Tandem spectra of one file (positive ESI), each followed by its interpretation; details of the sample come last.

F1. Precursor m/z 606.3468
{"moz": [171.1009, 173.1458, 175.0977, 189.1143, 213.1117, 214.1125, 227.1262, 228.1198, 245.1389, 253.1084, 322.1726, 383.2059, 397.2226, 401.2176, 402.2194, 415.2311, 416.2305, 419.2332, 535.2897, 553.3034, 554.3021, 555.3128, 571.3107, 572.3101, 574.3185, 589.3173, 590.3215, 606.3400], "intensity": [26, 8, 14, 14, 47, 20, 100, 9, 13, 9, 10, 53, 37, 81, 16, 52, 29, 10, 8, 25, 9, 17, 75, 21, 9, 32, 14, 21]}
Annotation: The ion is C29H52NO12+. Likely class: Glycerolipids. (p = 0.98). Elutes at 5.1 min.
Peak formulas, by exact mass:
  m/z 171.1009 C9H15O3+
  m/z 175.0977 C8H15O4+
  m/z 189.1143 C12H15NO+•
  m/z 213.1117 C11H17O4+
  m/z 227.1262 C12H19O4+
  m/z 245.1389 C12H21O5+
  m/z 253.1084 C13H17O5+
  m/z 322.1726 C25H22+•
  m/z 383.2059 C20H31O7+
  m/z 397.2226 C21H33O7+
  m/z 401.2176 C20H33O8+
  m/z 415.2311 C21H35O8+
  m/z 416.2305 C20H34NO8+
  m/z 535.2897 C29H43O9+ (H9NO3 lost)
  m/z 553.3034 C29H45O10+ (2 H2O + NH3 lost)
  m/z 571.3107 C29H47O11+ (H2O + NH3 lost)
  m/z 572.3101 C28H46NO11+ (CH6O lost)
  m/z 574.3185 C28H48NO11+ (CH4O lost)
  m/z 589.3173 C29H49O12+ (NH3 lost)

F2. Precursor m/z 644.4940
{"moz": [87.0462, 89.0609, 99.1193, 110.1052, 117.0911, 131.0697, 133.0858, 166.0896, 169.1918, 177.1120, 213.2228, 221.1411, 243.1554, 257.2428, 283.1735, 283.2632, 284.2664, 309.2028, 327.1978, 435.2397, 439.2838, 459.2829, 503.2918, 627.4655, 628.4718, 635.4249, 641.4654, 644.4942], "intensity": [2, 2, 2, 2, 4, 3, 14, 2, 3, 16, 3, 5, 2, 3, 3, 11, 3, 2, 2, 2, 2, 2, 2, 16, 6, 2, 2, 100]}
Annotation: The ion is C32H70NO11+. Likely class: Organooxygen compounds. (p = 0.97). Elutes at 6.5 min.
Peak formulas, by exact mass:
  m/z 89.0609 C4H9O2+
  m/z 117.0911 C6H13O2+
  m/z 131.0697 C6H11O3+
  m/z 133.0858 C6H13O3+
  m/z 177.1120 C8H17O4+
  m/z 221.1411 C13H19NO2+•
  m/z 283.1735 C12H27O7+
  m/z 283.2632 C18H35O2+
  m/z 459.2829 C20H43O11+
  m/z 627.4655 C32H67O11+ (NH3 lost)
  m/z 644.4942 C32H70NO11+ (precursor)

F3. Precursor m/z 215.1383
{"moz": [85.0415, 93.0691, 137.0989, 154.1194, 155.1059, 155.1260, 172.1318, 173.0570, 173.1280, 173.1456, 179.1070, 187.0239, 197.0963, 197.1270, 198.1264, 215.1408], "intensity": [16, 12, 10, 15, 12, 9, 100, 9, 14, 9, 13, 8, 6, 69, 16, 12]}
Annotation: Ion C10H19N2O3+, likely [M+H]+ of C10H18N2O3; structure open. (p = 0.92). Elutes at 2.8 min.
Peak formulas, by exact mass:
  m/z 93.0691 C7H9+
  m/z 155.1059 C9H15O2+ (CH4N2O lost)
  m/z 172.1318 C9H18NO2+ (HNCO lost)
  m/z 173.1280 C8H17N2O2+ (C2H2O lost)
  m/z 197.1270 C10H17N2O2+ (H2O lost)
  m/z 215.1408 C10H19N2O3+ (precursor)
Structure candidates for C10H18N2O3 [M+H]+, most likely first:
  36% Dethiobiotin, CC1NC(=O)NC1CCCCCC(=O)O
  16% 2-[1-[(carbamoylamino)methyl]cyclohexyl]acetic acid, NC(=O)NCC1(CC(=O)O)CCCCC1
  48% none of these

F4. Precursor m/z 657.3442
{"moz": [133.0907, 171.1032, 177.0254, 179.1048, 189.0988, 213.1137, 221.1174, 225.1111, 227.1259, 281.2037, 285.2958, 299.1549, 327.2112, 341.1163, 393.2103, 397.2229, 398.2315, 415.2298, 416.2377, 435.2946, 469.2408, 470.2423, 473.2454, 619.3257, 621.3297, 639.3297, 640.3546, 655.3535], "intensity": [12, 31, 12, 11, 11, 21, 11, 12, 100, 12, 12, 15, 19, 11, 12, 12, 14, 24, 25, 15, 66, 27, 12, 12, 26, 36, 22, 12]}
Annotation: Level 4: C40H47F2N2O2P | [M+H]+. Elutes at 5.4 min.

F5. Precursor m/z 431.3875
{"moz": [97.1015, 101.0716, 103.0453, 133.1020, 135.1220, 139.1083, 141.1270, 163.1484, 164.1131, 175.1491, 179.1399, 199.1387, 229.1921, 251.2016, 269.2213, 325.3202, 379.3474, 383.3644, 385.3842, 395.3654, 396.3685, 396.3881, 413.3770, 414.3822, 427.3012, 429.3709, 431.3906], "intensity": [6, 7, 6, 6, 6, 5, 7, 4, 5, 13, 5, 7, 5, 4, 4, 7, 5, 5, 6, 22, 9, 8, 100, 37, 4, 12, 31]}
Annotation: The ion is C29H51O2+. (p = 0.99). Elutes at 7.8 min.
Peak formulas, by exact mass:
  m/z 97.1015 C7H13+
  m/z 133.1020 C10H13+
  m/z 141.1270 C9H17O+
  m/z 163.1484 C12H19+
  m/z 175.1491 C13H19+
  m/z 251.2016 C16H27O2+
  m/z 383.3644 C28H47+ (CH4O2 lost)
  m/z 385.3842 C28H49+ (CH2O2 lost)
  m/z 395.3654 C29H47+ (2 H2O lost)
  m/z 413.3770 C29H49O+ (H2O lost)
  m/z 431.3906 C29H51O2+ (precursor)

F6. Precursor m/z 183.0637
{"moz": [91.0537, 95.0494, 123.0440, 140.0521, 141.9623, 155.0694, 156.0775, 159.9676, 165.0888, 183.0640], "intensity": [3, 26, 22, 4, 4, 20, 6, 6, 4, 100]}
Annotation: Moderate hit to Syringaldehyde, COc1cc(C=O)cc(OC)c1O; C9H10O4 as [M+H]+. The formula is firmer than the structure. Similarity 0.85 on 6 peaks. Elutes at 2.8 min.
Peak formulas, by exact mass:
  m/z 95.0494 C6H7O+ (C3H4O3 lost)
  m/z 123.0440 C7H7O2+ (C2H4O2 lost)
  m/z 155.0694 C8H11O3+ (CO lost)
  m/z 183.0640 C9H11O4+ (precursor)

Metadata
Species: Homo sapiens
Instrument: maXis
Preparation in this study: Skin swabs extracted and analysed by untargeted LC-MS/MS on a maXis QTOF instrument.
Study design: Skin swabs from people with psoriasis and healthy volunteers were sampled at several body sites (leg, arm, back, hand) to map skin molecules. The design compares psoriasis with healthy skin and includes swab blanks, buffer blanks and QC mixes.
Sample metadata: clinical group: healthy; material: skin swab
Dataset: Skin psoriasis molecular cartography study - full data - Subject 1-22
